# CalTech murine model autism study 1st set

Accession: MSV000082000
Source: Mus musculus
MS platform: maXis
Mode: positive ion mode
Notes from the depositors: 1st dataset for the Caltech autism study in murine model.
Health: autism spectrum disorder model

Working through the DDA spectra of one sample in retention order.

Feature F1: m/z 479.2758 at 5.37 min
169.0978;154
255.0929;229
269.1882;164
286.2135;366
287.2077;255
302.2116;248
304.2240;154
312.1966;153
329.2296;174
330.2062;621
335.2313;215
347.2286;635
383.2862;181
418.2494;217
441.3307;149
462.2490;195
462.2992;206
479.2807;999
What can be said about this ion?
Not annotated.

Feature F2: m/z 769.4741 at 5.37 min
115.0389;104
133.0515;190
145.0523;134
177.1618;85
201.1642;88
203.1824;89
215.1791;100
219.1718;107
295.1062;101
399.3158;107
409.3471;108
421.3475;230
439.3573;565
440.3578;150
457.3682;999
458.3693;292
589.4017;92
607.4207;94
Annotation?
No annotation.

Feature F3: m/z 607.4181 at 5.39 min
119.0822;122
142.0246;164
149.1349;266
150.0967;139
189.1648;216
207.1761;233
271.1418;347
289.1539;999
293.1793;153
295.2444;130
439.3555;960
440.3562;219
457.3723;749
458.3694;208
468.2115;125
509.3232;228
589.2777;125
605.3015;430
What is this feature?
Unknown.

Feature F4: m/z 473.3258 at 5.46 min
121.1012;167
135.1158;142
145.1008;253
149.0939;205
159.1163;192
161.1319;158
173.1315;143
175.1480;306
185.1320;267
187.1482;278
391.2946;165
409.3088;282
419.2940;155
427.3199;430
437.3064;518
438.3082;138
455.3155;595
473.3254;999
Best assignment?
Fragments: 455.3155 C29H43O4+, 427.3199 C28H43O3+, 175.1480 C13H19+. The ion is C29H45O5+. Confidence 1.00.

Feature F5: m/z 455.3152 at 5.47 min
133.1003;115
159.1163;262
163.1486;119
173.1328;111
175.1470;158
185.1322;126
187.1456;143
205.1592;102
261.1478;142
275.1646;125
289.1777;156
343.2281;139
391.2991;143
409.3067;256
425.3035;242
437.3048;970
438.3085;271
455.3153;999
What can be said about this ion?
The ion is C29H43O4+. Confidence 1.00.
